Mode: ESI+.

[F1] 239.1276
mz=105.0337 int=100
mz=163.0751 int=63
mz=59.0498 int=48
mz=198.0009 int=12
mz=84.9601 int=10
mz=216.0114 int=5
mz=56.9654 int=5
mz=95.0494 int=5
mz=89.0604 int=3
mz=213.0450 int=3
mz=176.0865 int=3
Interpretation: Ion C13H19O4+, likely [M+H]+ of C13H18O4; structure open. Estimated probability 0.97. Eluted at 4.5 min.
Ranked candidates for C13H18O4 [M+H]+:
2-[2-(2-methoxyethoxy)ethoxy]-1-phenylethanone, COCCOCCOCC(=O)c1ccccc1 (0.14)
1-(2-hydroxypropoxy)propan-2-yl benzoate, CC(O)COCC(C)OC(=O)c1ccccc1 (0.09)
other (0.77)
Annotated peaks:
163.0751 = C10H11O2+ (C3H8O2 lost)
105.0337 = C7H5O+
95.0494 = C6H7O+
59.0498 = C3H7O+

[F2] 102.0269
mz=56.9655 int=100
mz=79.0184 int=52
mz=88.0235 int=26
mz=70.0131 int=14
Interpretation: No confident match or formula. Eluted at 4.5 min.

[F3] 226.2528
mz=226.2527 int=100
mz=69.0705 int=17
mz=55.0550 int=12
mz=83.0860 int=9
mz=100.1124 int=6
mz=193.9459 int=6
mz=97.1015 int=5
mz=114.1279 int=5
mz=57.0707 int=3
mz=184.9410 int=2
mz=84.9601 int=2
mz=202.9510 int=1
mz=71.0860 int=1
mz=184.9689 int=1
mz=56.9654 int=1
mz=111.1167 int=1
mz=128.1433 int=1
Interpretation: Ion C15H32N+, likely [M+H]+ of C15H31N; structure open. Estimated probability 0.93. Eluted at 5.0 min.
Ranked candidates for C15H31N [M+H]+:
2-methyl-6-nonylpiperidine, CCCCCCCCCC1CCCC(C)N1 (0.28)
Pyrrolidine, 2-butyl-5-heptyl-, (2R,5R)-rel-, CCCCCCCC1CCC(CCCC)N1 (0.09)
2,6-dipentylpiperidine, CCCCCC1CCCC(CCCCC)N1 (0.04)
2-hexyl-5-pentylpyrrolidine, CCCCCCC1CCC(CCCCC)N1 (0.04)
other (0.55)
Annotated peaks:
226.2527 = C15H32N+ precursor
114.1279 = C7H16N+
111.1167 = C8H15+
100.1124 = C6H14N+
97.1015 = C7H13+
83.0860 = C6H11+
71.0860 = C5H11+
69.0705 = C5H9+
57.0707 = C4H9+
55.0550 = C4H7+

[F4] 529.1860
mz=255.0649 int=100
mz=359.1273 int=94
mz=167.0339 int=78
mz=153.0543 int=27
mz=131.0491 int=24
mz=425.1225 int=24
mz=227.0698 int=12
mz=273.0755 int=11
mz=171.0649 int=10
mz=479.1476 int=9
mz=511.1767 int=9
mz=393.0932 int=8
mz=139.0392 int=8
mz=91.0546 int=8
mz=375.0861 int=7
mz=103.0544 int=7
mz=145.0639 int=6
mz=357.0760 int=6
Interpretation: Ion C31H29O8+, likely [M+H]+ of C31H28O8; structure open. Estimated probability 0.95. Eluted at 6.0 min.
Annotated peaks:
511.1767 = C31H27O7+ (H2O lost)
425.1225 = C23H21O8+
375.0861 = C22H15O6+
359.1273 = C23H19O4+
357.0760 = C22H13O5+
273.0755 = C15H13O5+
255.0649 = C15H11O4+
227.0698 = C14H11O3+
171.0649 = C8H11O4+
167.0339 = C8H7O4+
153.0543 = C8H9O3+
139.0392 = C7H7O3+
131.0491 = C9H7O+
103.0544 = C8H7+
91.0546 = C7H7+

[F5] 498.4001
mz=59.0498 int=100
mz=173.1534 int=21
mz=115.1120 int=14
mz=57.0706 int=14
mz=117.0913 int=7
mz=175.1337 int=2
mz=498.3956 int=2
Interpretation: Ion C25H56NO8+, likely [M+NH4]+ of C25H52O8; structure open. Likely class: Organooxygen compounds. Estimated probability 0.96. Eluted at 6.5 min.
Ranked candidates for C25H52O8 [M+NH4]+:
CCCCOCC(C)OCC(C)OCC(C)OCC(C)OCC(C)OCC(C)OCC(C)O (0.25)
CCCCOC(C)COC(C)COC(C)COC(C)COC(C)COC(C)COC(C)CO (0.07)
other (0.68)
Annotated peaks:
498.3956 = C25H56NO8+ precursor
173.1534 = C10H21O2+
117.0913 = C6H13O2+
115.1120 = C7H15O+
59.0498 = C3H7O+
57.0706 = C4H9+

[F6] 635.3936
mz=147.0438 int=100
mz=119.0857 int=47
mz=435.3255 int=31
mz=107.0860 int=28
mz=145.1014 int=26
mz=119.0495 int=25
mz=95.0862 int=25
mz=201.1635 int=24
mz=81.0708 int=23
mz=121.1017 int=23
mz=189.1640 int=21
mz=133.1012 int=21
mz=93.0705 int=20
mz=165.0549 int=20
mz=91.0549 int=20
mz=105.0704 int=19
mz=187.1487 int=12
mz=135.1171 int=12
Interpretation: Ion C39H55O7+, likely [M+H]+ of C39H54O7; structure open. Estimated probability 0.95. Eluted at 6.7 min.
Annotated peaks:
435.3255 = C30H43O2+
201.1635 = C15H21+
189.1640 = C14H21+
187.1487 = C14H19+
165.0549 = C9H9O3+
147.0438 = C9H7O2+
145.1014 = C11H13+
135.1171 = C10H15+
133.1012 = C10H13+
121.1017 = C9H13+
119.0857 = C9H11+
119.0495 = C8H7O+
107.0860 = C8H11+
105.0704 = C8H9+
95.0862 = C7H11+
93.0705 = C7H9+
91.0549 = C7H7+
81.0708 = C6H9+

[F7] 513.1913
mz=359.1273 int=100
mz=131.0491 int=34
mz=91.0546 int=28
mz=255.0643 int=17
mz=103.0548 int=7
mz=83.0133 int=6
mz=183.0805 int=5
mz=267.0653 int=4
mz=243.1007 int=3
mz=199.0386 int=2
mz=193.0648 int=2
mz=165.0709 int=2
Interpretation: Ion C31H29O7+, likely [M+H]+ of C31H28O7; structure open. Likely class: Diarylheptanoids. Estimated probability 0.97. Eluted at 6.8 min.
Ranked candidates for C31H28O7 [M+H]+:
COc1cc(O)c(C(c2ccccc2)c2c(O)c(C)c(O)c3c2OC(c2ccccc2)CC3=O)c(O)c1C (0.10)
other (0.90)
Annotated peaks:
359.1273 = C23H19O4+
267.0653 = C16H11O4+
183.0805 = C13H11O+
131.0491 = C9H7O+
103.0548 = C8H7+
91.0546 = C7H7+
83.0133 = C4H3O2+

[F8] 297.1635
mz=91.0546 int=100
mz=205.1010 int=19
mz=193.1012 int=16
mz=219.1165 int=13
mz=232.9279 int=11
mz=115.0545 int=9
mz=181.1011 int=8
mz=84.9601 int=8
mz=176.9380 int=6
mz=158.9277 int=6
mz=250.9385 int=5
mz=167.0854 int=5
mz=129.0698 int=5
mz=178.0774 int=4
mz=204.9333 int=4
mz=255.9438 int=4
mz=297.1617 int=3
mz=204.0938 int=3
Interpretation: Ion formula C23H21+; adduct and structure open. Estimated probability 0.94. Eluted at 6.9 min.
Annotated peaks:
297.1617 = C23H21+ precursor
219.1165 = C17H15+ (C6H6 lost)
205.1010 = C16H13+ (C7H8 lost)
193.1012 = C15H13+
181.1011 = C14H13+
167.0854 = C13H11+
129.0698 = C10H9+
115.0545 = C9H7+
91.0546 = C7H7+

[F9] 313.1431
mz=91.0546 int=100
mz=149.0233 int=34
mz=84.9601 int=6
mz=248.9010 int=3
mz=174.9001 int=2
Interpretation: Ion formula C19H21O4+; adduct and structure open. Likely class: Benzene and substituted derivatives. Estimated probability 1.00. Eluted at 7.0 min.
Annotated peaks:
149.0233 = C8H5O3+
91.0546 = C7H7+

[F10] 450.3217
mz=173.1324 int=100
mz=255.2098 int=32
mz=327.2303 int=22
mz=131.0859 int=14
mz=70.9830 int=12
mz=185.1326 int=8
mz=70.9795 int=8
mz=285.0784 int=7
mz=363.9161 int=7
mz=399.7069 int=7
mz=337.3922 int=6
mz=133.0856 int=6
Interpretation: Ion formula C26H44NO5+; adduct and structure open. This ion alone may not settle the call. Estimated probability 0.92. Eluted at 7.1 min.
Annotated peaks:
185.1326 = C14H17+
173.1324 = C13H17+
131.0859 = C10H11+

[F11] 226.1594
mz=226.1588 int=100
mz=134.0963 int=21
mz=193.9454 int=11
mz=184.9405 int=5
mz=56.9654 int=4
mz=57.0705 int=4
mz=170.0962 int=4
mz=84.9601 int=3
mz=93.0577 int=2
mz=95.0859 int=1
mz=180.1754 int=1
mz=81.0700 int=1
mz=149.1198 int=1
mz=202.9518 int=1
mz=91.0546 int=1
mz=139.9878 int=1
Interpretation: Ion formula C16H20N+; adduct and structure open. Estimated probability 1.00. Eluted at 7.1 min.
Annotated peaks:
226.1588 = C16H20N+ precursor
170.0962 = C12H12N+ (C4H8 lost)
134.0963 = C9H12N+ (C7H8 lost)
95.0859 = C7H11+
91.0546 = C7H7+
81.0700 = C6H9+
57.0705 = C4H9+

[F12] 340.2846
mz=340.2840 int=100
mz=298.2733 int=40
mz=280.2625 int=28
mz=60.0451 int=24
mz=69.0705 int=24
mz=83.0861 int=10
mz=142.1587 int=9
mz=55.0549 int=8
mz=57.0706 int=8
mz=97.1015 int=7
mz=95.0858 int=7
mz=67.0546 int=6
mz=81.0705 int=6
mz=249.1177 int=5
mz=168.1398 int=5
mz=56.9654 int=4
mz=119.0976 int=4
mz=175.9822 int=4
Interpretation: Ion formula C20H38NO3+; adduct and structure open. Estimated probability 1.00. Eluted at 7.4 min.
Annotated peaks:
340.2840 = C20H38NO3+ precursor
298.2733 = C18H36NO2+ (C2H2O lost)
142.1587 = C9H20N+
97.1015 = C7H13+
95.0858 = C7H11+
83.0861 = C6H11+
81.0705 = C6H9+
69.0705 = C5H9+
67.0546 = C5H7+
60.0451 = C2H6NO+
57.0706 = C4H9+
55.0549 = C4H7+

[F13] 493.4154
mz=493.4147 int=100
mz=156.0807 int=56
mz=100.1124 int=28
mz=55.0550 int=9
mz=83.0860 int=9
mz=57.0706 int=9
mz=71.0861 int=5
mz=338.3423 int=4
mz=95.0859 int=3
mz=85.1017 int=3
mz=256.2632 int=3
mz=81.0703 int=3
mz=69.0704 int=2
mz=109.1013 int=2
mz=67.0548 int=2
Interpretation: Ion C33H53N2O+, likely [M]+ of C33H53N2O; structure open. Likely class: Pyridines and derivatives. Estimated probability 0.85. Eluted at 7.4 min.
Annotated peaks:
493.4147 = C33H53N2O+ precursor
338.3423 = C22H44NO+
256.2632 = C16H34NO+
156.0807 = C11H10N+
100.1124 = C6H14N+
95.0859 = C7H11+
85.1017 = C6H13+
83.0860 = C6H11+
81.0703 = C6H9+
71.0861 = C5H11+
57.0706 = C4H9+
55.0550 = C4H7+

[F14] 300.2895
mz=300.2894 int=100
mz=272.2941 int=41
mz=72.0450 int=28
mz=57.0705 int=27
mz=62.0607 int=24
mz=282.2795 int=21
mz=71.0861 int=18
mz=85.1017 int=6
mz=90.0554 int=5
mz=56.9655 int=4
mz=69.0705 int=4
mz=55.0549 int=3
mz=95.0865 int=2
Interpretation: [M+H]+ of NAE 16:0, C18H37NO2 (rule-based lipid annotation). The spectrum gives chain length, not branching or attachment site. Eluted at 7.6 min.
Annotated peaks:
300.2894 = C18H38NO2+ precursor
282.2795 = C18H36NO+ (H2O lost)
272.2941 = C17H38NO+ (CO lost)
95.0865 = C7H11+
90.0554 = C3H8NO2+
85.1017 = C6H13+
72.0450 = C3H6NO+
71.0861 = C5H11+
69.0705 = C5H9+
62.0607 = C2H8NO+
57.0705 = C4H9+
55.0549 = C4H7+

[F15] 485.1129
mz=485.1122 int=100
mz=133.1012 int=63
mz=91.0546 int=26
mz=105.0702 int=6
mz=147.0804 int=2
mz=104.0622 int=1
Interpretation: Ion formula C23H21F3N2NaO3S+; adduct and structure open. This ion alone may not settle the call. Estimated probability 0.90. Eluted at 7.6 min.
Annotated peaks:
485.1122 = C23H21F3N2NaO3S+ precursor
133.1012 = C10H13+
105.0702 = C8H9+

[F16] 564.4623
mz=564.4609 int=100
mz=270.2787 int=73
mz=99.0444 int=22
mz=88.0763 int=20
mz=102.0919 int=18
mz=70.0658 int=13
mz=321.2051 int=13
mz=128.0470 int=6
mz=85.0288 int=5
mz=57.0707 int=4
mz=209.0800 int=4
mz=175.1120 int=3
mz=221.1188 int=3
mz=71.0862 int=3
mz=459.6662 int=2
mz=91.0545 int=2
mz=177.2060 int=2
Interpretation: The ion is best explained as C34H62NO5+. Eluted at 7.7 min.
Annotated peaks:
564.4609 = C34H62NO5+ precursor
270.2787 = C17H36NO+
175.1120 = C12H15O+
99.0444 = C5H7O2+
85.0288 = C4H5O2+
57.0707 = C4H9+

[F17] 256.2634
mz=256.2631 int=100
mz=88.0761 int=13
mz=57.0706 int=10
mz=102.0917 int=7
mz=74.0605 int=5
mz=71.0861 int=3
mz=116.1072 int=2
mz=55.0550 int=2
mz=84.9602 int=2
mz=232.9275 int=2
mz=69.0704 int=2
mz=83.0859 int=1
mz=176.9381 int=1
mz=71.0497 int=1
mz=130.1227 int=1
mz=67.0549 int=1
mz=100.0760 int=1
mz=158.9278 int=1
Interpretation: Palmitamide, C16H33NO, [M+H]+, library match (level 2). SMILES CCCCCCCCCCCCCCCC(N)=O Chain, branch and double-bond positions are not determined. Eluted at 7.7 min.
Annotated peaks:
256.2631 = C16H34NO+ precursor
130.1227 = C7H16NO+
116.1072 = C6H14NO+
102.0917 = C5H12NO+
100.0760 = C5H10NO+
88.0761 = C4H10NO+
83.0859 = C6H11+
74.0605 = C3H8NO+
71.0861 = C5H11+
71.0497 = C4H7O+
69.0704 = C5H9+
67.0549 = C5H7+
57.0706 = C4H9+
55.0550 = C4H7+

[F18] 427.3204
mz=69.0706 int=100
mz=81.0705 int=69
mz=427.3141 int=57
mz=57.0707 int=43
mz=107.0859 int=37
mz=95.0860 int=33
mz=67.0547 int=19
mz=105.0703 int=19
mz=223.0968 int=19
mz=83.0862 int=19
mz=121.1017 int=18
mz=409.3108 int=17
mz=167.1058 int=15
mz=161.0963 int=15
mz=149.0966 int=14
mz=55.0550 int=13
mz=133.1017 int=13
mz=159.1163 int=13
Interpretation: Ion formula C28H43O3+; adduct and structure open. Estimated probability 1.00. Eluted at 7.9 min.
Annotated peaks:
409.3108 = C28H41O2+ (H2O lost)
161.0963 = C11H13O+
159.1163 = C12H15+
149.0966 = C10H13O+
133.1017 = C10H13+
121.1017 = C9H13+
107.0859 = C8H11+
105.0703 = C8H9+
95.0860 = C7H11+
83.0862 = C6H11+
81.0705 = C6H9+
69.0706 = C5H9+
67.0547 = C5H7+
57.0707 = C4H9+
55.0550 = C4H7+

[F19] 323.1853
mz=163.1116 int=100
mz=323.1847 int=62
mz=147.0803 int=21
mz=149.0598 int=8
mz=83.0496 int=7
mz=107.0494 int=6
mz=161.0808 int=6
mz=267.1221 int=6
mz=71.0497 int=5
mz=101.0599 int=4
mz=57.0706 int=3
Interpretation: Best ion formula, uncertain: C18H27O5+. Estimated probability 0.60. Eluted at 8.0 min.
Annotated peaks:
323.1847 = C18H27O5+ precursor
267.1221 = C14H19O5+ (C4H8 lost)
163.1116 = C11H15O+
161.0808 = C7H13O4+
149.0598 = C9H9O2+
147.0803 = C10H11O+
107.0494 = C7H7O+
101.0599 = C5H9O2+
83.0496 = C5H7O+
71.0497 = C4H7O+

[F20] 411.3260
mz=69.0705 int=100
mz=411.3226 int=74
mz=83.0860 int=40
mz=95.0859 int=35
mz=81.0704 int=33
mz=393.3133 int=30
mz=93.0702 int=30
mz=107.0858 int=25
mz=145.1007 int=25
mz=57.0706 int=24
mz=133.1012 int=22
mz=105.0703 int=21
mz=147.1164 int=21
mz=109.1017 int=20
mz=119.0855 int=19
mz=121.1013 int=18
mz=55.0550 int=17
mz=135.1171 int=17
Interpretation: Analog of ergocalciferol (C=C1CCC(O)CC1=CC=C1CCCC2(C)C1CCC2C(C)C=CC(C)C(C)C); mass difference +13.9793, +O -H2. Formula C28H42O2, [M+H]+. Probably CH2 oxidized to a carbonyl; the site is not known. Treat the relationship as a lead only. Eluted at 8.1 min.
Annotated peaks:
411.3226 = C28H43O2+ precursor
147.1164 = C11H15+
145.1007 = C11H13+
135.1171 = C10H15+
133.1012 = C10H13+
121.1013 = C9H13+
119.0855 = C9H11+
109.1017 = C8H13+
107.0858 = C8H11+
105.0703 = C8H9+
95.0859 = C7H11+
93.0702 = C7H9+
83.0860 = C6H11+
81.0704 = C6H9+
69.0705 = C5H9+
57.0706 = C4H9+
55.0550 = C4H7+

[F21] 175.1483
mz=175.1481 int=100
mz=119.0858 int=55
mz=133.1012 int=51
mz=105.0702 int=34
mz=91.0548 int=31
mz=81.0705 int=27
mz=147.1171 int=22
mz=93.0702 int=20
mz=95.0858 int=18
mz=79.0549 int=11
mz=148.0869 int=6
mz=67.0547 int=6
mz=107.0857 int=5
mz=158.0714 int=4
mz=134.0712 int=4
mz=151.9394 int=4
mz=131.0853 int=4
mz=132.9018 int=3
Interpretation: Ion formula C13H19+; adduct and structure open. Estimated probability 1.00. Eluted at 8.4 min.
Ranked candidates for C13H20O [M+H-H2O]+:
2,5,5-trimethyl-1,3,6,7-tetrahydronaphthalen-2-ol, CC1(O)CC=C2C(=CCCC2(C)C)C1 (0.12)
CC1=CC2=CC(O)CC(C)(C)C2CC1 (in silico) (0.03)
other (0.85)
Annotated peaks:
175.1481 = C13H19+ precursor
147.1171 = C11H15+ (C2H4 lost)
133.1012 = C10H13+ (C3H6 lost)
131.0853 = C10H11+ (C3H8 lost)
119.0858 = C9H11+ (C4H8 lost)
107.0857 = C8H11+ (C5H8 lost)
105.0702 = C8H9+ (C5H10 lost)
95.0858 = C7H11+ (C6H8 lost)
93.0702 = C7H9+ (C6H10 lost)
91.0548 = C7H7+ (C6H12 lost)
81.0705 = C6H9+ (C7H10 lost)
79.0549 = C6H7+ (C7H12 lost)
67.0547 = C5H7+

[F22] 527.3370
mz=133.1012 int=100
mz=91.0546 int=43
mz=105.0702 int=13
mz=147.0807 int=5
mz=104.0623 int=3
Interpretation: Best ion formula, uncertain: C32H47O6+. Estimated probability 0.78. Eluted at 8.6 min.
Annotated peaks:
147.0807 = C10H11O+
133.1012 = C10H13+
105.0702 = C8H9+
91.0546 = C7H7+

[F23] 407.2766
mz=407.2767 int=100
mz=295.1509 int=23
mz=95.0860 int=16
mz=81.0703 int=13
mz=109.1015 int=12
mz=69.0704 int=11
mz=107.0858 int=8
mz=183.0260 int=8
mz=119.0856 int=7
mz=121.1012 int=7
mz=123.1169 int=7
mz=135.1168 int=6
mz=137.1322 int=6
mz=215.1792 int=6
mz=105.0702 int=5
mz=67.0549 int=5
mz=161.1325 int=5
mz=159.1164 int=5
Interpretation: Best ion formula, uncertain: C22H40NaO5+. Estimated probability 0.76. Eluted at 8.6 min.
Annotated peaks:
407.2767 = C22H40NaO5+ precursor
295.1509 = C14H24NaO5+
215.1792 = C16H23+
183.0260 = C6H8NaO5+
161.1325 = C12H17+
159.1164 = C12H15+
137.1322 = C10H17+
135.1168 = C10H15+
123.1169 = C9H15+
121.1012 = C9H13+
119.0856 = C9H11+
109.1015 = C8H13+
107.0858 = C8H11+
105.0702 = C8H9+
95.0860 = C7H11+
81.0703 = C6H9+
69.0704 = C5H9+
67.0549 = C5H7+

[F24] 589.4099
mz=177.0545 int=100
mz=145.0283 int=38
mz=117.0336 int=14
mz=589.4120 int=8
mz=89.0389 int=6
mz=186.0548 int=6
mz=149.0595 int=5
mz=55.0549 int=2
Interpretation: Best ion formula, uncertain: C35H57O7+. Estimated probability 0.80. Eluted at 8.9 min.
Annotated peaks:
589.4120 = C35H57O7+ precursor
177.0545 = C10H9O3+
149.0595 = C9H9O2+
145.0283 = C9H5O2+
117.0336 = C8H5O+
89.0389 = C7H5+

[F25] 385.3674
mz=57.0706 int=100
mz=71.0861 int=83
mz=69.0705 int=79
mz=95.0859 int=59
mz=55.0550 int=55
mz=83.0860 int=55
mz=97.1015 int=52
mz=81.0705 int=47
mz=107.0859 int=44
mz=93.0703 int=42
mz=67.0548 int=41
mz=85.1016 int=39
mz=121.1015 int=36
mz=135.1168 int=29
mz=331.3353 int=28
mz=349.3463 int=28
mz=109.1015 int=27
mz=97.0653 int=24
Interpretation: Ion C24H49O3+, likely [M+H]+ of C24H48O3; structure open. Likely class: Fatty Acyls. Estimated probability 0.99. Eluted at 8.9 min.
Annotated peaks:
349.3463 = C24H45O+ (2 H2O lost)
331.3353 = C24H43+ (3 H2O lost)
135.1168 = C10H15+
121.1015 = C9H13+
109.1015 = C8H13+
107.0859 = C8H11+
97.1015 = C7H13+
97.0653 = C6H9O+
95.0859 = C7H11+
93.0703 = C7H9+
85.1016 = C6H13+
83.0860 = C6H11+
81.0705 = C6H9+
71.0861 = C5H11+
69.0705 = C5H9+
67.0548 = C5H7+
57.0706 = C4H9+
55.0550 = C4H7+

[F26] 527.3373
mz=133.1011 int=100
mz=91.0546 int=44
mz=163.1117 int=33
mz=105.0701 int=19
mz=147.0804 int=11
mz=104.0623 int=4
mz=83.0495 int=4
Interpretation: Best ion formula, uncertain: C32H47O6+. Estimated probability 0.78. Eluted at 8.9 min.
Annotated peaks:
163.1117 = C11H15O+
147.0804 = C10H11O+
133.1011 = C10H13+
105.0701 = C8H9+
91.0546 = C7H7+
83.0495 = C5H7O+

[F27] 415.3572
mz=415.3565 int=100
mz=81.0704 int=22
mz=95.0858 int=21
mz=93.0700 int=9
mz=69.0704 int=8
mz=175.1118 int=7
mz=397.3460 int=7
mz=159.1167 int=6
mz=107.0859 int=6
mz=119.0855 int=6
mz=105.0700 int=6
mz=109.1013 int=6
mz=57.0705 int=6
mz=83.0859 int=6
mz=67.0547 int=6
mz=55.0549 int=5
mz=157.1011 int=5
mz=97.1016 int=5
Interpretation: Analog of ergocalciferol (C=C1CCC(O)CC1=CC=C1CCCC2(C)C1CCC2C(C)C=CC(C)C(C)C); mass difference +18.0106, +H2O. That gives C28H47O2+. Reads as water added: a hydrated form, or a less dehydrated ion of the same compound. Treat the relationship as a lead only. Eluted at 9.1 min.
Annotated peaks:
415.3565 = C28H47O2+ precursor
397.3460 = C28H45O+ (H2O lost)
175.1118 = C12H15O+
159.1167 = C12H15+
157.1011 = C12H13+
119.0855 = C9H11+
109.1013 = C8H13+
107.0859 = C8H11+
105.0700 = C8H9+
97.1016 = C7H13+
95.0858 = C7H11+
93.0700 = C7H9+
83.0859 = C6H11+
81.0704 = C6H9+
69.0704 = C5H9+
67.0547 = C5H7+
57.0705 = C4H9+
55.0549 = C4H7+

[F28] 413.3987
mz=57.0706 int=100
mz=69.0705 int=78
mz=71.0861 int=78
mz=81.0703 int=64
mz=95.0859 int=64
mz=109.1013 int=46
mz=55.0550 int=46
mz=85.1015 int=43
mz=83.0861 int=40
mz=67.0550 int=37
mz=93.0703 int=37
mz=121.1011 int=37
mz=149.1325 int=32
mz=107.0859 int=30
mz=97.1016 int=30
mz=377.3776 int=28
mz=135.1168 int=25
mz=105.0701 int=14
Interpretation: Ion formula C26H53O3+; adduct and structure open. This ion alone may not settle the call. Estimated probability 0.95. Eluted at 9.5 min.
Annotated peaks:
377.3776 = C26H49O+ (2 H2O lost)
149.1325 = C11H17+
135.1168 = C10H15+
121.1011 = C9H13+
109.1013 = C8H13+
107.0859 = C8H11+
105.0701 = C8H9+
97.1016 = C7H13+
95.0859 = C7H11+
93.0703 = C7H9+
85.1015 = C6H13+
83.0861 = C6H11+
81.0703 = C6H9+
71.0861 = C5H11+
69.0705 = C5H9+
67.0550 = C5H7+
57.0706 = C4H9+
55.0550 = C4H7+

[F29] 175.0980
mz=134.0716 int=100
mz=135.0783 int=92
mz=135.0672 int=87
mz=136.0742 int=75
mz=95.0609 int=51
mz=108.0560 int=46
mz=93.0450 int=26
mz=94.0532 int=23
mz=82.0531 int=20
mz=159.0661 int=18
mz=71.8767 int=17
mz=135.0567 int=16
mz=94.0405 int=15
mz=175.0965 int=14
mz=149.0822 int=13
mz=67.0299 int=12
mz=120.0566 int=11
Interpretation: Ion formula C9H11N4+; adduct and structure open. Estimated probability 0.96. Eluted at 9.6 min.
Ranked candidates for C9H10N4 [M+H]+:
1,3-dimethyl-5-(prop-2-ynylamino)pyrazole-4-carbonitrile, C#CCNc1c(C#N)c(C)nn1C (0.12)
other (0.88)
Annotated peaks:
175.0965 = C9H11N4+ precursor
159.0661 = C8H7N4+ (CH4 lost)
149.0822 = C7H9N4+ (C2H2 lost)
136.0742 = C6H8N4+•
135.0672 = C6H7N4+ (C3H4 lost)
134.0716 = C7H8N3+ (C2H3N lost)
120.0566 = C6H6N3+ (C3H5N lost)
108.0560 = C5H6N3+ (C4H5N lost)
95.0609 = C5H7N2+ (C4H4N2 lost)
94.0532 = C5H6N2+•
94.0405 = C4H4N3+ (C5H7N lost)
93.0450 = C5H5N2+ (C4H6N2 lost)
67.0299 = C3H3N2+

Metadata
MS platform: Q Exactive Plus
Sample: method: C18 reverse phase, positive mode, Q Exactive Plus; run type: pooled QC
Data set: Universtiy of Oklahoma USA soils 2019
Accession: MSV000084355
